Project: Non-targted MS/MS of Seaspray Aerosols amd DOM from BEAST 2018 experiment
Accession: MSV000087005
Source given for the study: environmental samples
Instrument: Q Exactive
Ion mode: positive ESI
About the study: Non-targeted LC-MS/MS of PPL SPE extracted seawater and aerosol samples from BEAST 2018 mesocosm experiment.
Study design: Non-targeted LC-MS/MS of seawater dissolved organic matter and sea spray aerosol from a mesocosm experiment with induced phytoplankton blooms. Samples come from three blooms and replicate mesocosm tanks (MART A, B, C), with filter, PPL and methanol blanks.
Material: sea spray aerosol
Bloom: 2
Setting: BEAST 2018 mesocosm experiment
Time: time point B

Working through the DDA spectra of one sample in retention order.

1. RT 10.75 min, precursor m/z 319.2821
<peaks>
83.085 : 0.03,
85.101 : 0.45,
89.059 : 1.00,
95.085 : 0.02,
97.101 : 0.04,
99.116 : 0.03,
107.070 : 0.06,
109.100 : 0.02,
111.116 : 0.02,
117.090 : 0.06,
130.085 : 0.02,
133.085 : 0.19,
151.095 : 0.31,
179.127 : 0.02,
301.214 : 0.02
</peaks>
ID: The ion is C18H39O4+.
Peaks:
m/z 151.095 C6H15O4+
m/z 117.090 C6H13O2+
m/z 107.070 C4H11O3+
m/z 85.101 C6H13+

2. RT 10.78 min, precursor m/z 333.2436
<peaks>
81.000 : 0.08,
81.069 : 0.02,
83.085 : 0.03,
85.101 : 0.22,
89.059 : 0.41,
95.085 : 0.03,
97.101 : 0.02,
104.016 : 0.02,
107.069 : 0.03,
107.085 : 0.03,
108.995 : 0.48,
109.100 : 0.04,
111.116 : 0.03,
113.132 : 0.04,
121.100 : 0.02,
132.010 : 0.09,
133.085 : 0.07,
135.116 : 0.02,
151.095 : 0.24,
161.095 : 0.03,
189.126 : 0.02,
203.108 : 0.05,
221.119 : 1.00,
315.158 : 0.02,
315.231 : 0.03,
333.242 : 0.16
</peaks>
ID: Ion C18H37O3S+; neutral C18H36O3S, RDBE 1; structure open.
Peaks:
m/z 333.242 C18H37O3S+ precursor
m/z 221.119 C10H21O3S+
m/z 203.108 C10H19O2S+
m/z 113.132 C8H17+
m/z 108.995 C2H5O3S+
m/z 85.101 C6H13+
m/z 81.000 CH5O2S+

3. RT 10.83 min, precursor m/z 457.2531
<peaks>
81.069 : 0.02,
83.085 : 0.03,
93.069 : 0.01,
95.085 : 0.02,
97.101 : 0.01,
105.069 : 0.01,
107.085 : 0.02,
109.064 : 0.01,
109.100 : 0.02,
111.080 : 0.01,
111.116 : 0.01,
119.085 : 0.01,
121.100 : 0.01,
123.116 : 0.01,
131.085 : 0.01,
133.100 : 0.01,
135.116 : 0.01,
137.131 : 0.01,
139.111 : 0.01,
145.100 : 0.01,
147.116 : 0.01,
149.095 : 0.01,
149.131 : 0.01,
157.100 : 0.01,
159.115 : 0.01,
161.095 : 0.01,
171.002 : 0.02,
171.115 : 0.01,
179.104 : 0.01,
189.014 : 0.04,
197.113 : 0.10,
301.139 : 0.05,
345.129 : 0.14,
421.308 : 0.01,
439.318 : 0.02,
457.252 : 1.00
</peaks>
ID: Ion C25H38NaO6+, likely [M+Na]+ of C25H38O6; structure open. Class: Benzene and substituted derivatives.
Peaks:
m/z 457.252 C25H38NaO6+ precursor
m/z 345.129 C17H22NaO6+
m/z 301.139 C16H22NaO4+
m/z 197.113 C9H18NaO3+
m/z 189.014 C8H6NaO4+
m/z 179.104 C9H16NaO2+
m/z 171.115 C13H15+
m/z 161.095 C11H13O+
m/z 159.115 C12H15+
m/z 157.100 C12H13+
m/z 149.131 C11H17+
m/z 149.095 C10H13O+
m/z 147.116 C11H15+
m/z 145.100 C11H13+
m/z 139.111 C9H15O+
m/z 137.131 C10H17+
m/z 135.116 C10H15+
m/z 133.100 C10H13+
m/z 131.085 C10H11+
m/z 123.116 C9H15+
m/z 121.100 C9H13+
m/z 119.085 C9H11+
m/z 111.116 C8H15+
m/z 111.080 C7H11O+
m/z 109.100 C8H13+
m/z 109.064 C7H9O+
m/z 107.085 C8H11+
m/z 105.069 C8H9+
m/z 97.101 C7H13+
m/z 95.085 C7H11+
m/z 93.069 C7H9+
m/z 83.085 C6H11+
m/z 81.069 C6H9+

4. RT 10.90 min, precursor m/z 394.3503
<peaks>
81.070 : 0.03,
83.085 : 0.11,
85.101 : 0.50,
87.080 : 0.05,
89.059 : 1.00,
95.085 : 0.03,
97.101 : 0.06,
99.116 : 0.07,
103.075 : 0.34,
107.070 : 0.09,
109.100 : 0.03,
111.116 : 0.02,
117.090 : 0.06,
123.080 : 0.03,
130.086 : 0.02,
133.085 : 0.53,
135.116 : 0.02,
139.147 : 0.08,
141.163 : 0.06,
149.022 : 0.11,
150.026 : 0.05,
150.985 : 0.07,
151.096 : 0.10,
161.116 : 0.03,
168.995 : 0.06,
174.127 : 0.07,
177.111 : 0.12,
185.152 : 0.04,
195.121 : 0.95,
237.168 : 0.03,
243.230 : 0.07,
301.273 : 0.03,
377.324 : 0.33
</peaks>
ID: Ion C21H48NO5+, likely [M+NH4]+ of C21H44O5; structure open.
Peaks:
m/z 377.324 C21H45O5+
m/z 195.121 C8H19O5+
m/z 151.096 C6H15O4+
m/z 141.163 C10H21+
m/z 139.147 C10H19+
m/z 117.090 C6H13O2+
m/z 107.070 C4H11O3+
m/z 103.075 C5H11O2+
m/z 99.116 C7H15+
m/z 97.101 C7H13+
m/z 87.080 C5H11O+
m/z 85.101 C6H13+
m/z 83.085 C6H11+
Structure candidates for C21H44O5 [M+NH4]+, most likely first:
39% 2-[2-[2-(2-tridecoxyethoxy)ethoxy]ethoxy]ethanol, CCCCCCCCCCCCCOCCOCCOCCOCCO
11% 2-[2-[2-[2-(11-methyldodecoxy)ethoxy]ethoxy]ethoxy]ethanol, CC(C)CCCCCCCCCCOCCOCCOCCOCCO
3% CCCCCCCCCC(C)CCOCCOCCOCCOCCO (in silico)
47% none of these

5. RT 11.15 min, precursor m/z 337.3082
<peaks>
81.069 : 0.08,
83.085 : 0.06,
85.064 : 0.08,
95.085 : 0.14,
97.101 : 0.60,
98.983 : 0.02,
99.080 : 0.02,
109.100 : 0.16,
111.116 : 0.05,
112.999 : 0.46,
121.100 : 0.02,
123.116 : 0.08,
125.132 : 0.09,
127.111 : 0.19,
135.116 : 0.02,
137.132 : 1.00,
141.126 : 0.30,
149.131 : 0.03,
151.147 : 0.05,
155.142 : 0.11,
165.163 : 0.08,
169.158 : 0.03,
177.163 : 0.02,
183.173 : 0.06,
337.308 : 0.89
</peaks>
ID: The ion is C22H41O2+.
Peaks:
m/z 337.308 C22H41O2+ precursor
m/z 183.173 C12H23O+
m/z 165.163 C12H21+
m/z 155.142 C10H19O+
m/z 151.147 C11H19+
m/z 141.126 C9H17O+
m/z 137.132 C10H17+
m/z 127.111 C8H15O+
m/z 125.132 C9H17+
m/z 123.116 C9H15+
m/z 111.116 C8H15+
m/z 109.100 C8H13+
m/z 97.101 C7H13+
m/z 95.085 C7H11+
m/z 85.064 C5H9O+
m/z 83.085 C6H11+
m/z 81.069 C6H9+

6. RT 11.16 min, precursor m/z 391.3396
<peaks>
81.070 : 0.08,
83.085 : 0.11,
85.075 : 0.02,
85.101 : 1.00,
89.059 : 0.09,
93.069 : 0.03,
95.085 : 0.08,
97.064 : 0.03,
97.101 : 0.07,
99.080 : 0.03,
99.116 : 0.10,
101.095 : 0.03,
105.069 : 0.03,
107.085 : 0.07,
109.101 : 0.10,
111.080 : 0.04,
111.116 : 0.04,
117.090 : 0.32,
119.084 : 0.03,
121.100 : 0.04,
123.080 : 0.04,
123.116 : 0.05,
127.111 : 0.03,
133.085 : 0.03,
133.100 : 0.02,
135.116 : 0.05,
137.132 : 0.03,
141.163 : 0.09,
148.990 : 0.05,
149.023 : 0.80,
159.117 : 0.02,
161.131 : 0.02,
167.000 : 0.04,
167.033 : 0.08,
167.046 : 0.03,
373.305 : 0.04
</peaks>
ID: Ion C22H47O5+, likely [M+H]+ of C22H46O5; structure open. Class: Organooxygen compounds.
Peaks:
m/z 141.163 C10H21+
m/z 135.116 C10H15+
m/z 123.116 C9H15+
m/z 123.080 C8H11O+
m/z 117.090 C6H13O2+
m/z 111.116 C8H15+
m/z 109.101 C8H13+
m/z 107.085 C8H11+
m/z 99.116 C7H15+
m/z 97.101 C7H13+
m/z 95.085 C7H11+
m/z 85.101 C6H13+
m/z 83.085 C6H11+
m/z 81.070 C6H9+
Structure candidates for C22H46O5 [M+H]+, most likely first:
8% 2-[2-[2-(2-tetradecoxyethoxy)ethoxy]ethoxy]ethanol, CCCCCCCCCCCCCCOCCOCCOCCOCCO
4% CCCCCCCCCCOCC(C)OCC(C)OCC(C)OCC(C)O
88% none of these

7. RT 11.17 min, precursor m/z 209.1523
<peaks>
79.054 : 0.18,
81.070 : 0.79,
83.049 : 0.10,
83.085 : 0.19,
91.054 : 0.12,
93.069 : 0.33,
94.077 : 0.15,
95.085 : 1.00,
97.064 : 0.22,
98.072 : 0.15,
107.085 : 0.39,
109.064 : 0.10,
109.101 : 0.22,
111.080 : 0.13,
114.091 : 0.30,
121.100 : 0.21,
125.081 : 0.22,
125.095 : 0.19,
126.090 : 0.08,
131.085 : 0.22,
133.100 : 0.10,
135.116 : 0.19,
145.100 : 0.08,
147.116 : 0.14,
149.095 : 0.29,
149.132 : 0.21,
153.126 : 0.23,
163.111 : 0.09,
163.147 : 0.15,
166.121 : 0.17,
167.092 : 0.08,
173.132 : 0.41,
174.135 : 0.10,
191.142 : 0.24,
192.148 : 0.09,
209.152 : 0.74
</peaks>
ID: The ion is C13H21O2+.
Peaks:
m/z 209.152 C13H21O2+ precursor
m/z 191.142 C13H19O+
m/z 173.132 C13H17+
m/z 163.147 C12H19+
m/z 163.111 C11H15O+
m/z 153.126 C10H17O+
m/z 149.132 C11H17+
m/z 149.095 C10H13O+
m/z 147.116 C11H15+
m/z 145.100 C11H13+
m/z 135.116 C10H15+
m/z 133.100 C10H13+
m/z 131.085 C10H11+
m/z 125.095 C8H13O+
m/z 121.100 C9H13+
m/z 111.080 C7H11O+
m/z 109.101 C8H13+
m/z 109.064 C7H9O+
m/z 107.085 C8H11+
m/z 97.064 C6H9O+
m/z 95.085 C7H11+
m/z 93.069 C7H9+
m/z 91.054 C7H7+
m/z 83.085 C6H11+
m/z 83.049 C5H7O+
m/z 81.070 C6H9+
m/z 79.054 C6H7+

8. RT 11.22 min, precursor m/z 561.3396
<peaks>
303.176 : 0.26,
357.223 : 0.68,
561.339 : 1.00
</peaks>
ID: Not annotated.

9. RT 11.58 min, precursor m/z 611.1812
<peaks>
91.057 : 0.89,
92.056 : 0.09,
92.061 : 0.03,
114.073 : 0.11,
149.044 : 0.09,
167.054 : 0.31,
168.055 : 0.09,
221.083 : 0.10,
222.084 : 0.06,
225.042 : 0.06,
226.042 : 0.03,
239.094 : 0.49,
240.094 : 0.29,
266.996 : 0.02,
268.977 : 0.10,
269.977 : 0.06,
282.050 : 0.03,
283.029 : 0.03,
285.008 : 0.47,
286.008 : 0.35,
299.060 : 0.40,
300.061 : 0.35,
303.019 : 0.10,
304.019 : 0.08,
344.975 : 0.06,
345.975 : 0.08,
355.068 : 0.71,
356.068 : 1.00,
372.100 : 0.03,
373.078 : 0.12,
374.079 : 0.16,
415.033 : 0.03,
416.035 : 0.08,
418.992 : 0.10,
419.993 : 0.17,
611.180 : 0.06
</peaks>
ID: Unassigned.

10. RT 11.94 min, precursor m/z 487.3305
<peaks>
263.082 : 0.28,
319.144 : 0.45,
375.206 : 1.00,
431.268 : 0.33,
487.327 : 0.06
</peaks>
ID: Ion C30H48O3P+, likely [M+H]+ of C30H47O3P; structure open. Class: Benzene and substituted derivatives.
Peaks:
m/z 487.327 C30H48O3P+ precursor
m/z 431.268 C26H40O3P+
m/z 375.206 C22H32O3P+
m/z 319.144 C18H24O3P+
m/z 263.082 C14H16O3P+
Structure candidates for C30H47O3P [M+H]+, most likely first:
8% CCP(=O)(Oc1ccc(C(C)(C)C)cc1C(C)(C)C)Oc1ccc(C(C)(C)C)cc1C(C)(C)C (in silico)
6% bis(2,4-ditert-butyl-6-methylphenyl) hydrogen phosphite, Cc1cc(C(C)(C)C)cc(C(C)(C)C)c1OP(O)Oc1c(C)cc(C(C)(C)C)cc1C(C)(C)C
4% bis(2,4-ditert-butylphenyl) ethyl phosphite, CCOP(Oc1ccc(C(C)(C)C)cc1C(C)(C)C)Oc1ccc(C(C)(C)C)cc1C(C)(C)C
4% bis(2,6-ditert-butyl-4-methylphenyl) hydrogen phosphite, Cc1cc(C(C)(C)C)c(OP(O)Oc2c(C(C)(C)C)cc(C)cc2C(C)(C)C)c(C(C)(C)C)c1
78% none of these

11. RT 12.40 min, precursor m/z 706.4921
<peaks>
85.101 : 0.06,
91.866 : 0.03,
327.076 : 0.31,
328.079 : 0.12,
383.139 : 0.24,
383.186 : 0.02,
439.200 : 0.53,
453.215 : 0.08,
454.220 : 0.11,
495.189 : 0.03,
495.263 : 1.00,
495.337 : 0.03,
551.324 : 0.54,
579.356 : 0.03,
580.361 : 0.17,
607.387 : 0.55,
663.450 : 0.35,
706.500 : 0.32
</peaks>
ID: No annotation.

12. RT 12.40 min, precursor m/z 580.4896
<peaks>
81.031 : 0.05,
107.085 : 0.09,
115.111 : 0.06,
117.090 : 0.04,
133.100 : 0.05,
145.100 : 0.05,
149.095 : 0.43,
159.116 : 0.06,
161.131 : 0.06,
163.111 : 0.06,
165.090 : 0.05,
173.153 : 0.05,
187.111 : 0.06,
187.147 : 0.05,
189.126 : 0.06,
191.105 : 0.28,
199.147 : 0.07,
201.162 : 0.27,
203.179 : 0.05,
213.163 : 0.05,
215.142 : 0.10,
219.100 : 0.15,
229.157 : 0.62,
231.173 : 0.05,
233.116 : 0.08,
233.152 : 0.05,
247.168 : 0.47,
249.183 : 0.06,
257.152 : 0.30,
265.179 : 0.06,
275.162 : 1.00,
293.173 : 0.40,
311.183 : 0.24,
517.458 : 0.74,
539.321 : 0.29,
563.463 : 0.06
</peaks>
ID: Ion C35H66NO5+, likely [M+NH4]+ of C35H62O5; structure open.
Peaks:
m/z 563.463 C35H63O5+
m/z 517.458 C34H61O3+
m/z 311.183 C17H27O5+
m/z 293.173 C17H25O4+
m/z 275.162 C17H23O3+
m/z 265.179 C16H25O3+
m/z 257.152 C17H21O2+
m/z 249.183 C16H25O2+
m/z 247.168 C16H23O2+
m/z 233.152 C15H21O2+
m/z 233.116 C14H17O3+
m/z 231.173 C16H23O+
m/z 229.157 C16H21O+
m/z 219.100 C13H15O3+
m/z 215.142 C15H19O+
m/z 213.163 C16H21+
m/z 203.179 C15H23+
m/z 201.162 C15H21+
m/z 199.147 C15H19+
m/z 191.105 C12H15O2+
m/z 189.126 C13H17O+
m/z 187.147 C14H19+
m/z 187.111 C13H15O+
m/z 173.153 C10H21O2+
m/z 165.090 C10H13O2+
m/z 163.111 C11H15O+
m/z 161.131 C12H17+
m/z 159.116 C12H15+
m/z 149.095 C10H13O+
m/z 145.100 C11H13+
m/z 133.100 C10H13+
m/z 117.090 C6H13O2+
m/z 115.111 C7H15O+
m/z 107.085 C8H11+

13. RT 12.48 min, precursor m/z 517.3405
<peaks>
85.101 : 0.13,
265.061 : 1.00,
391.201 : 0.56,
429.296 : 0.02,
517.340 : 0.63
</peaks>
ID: Tentative composition C31H50O4P+.
Peaks:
m/z 517.340 C31H50O4P+ precursor
m/z 391.201 C22H32O4P+
m/z 265.061 C13H14O4P+
m/z 85.101 C6H13+
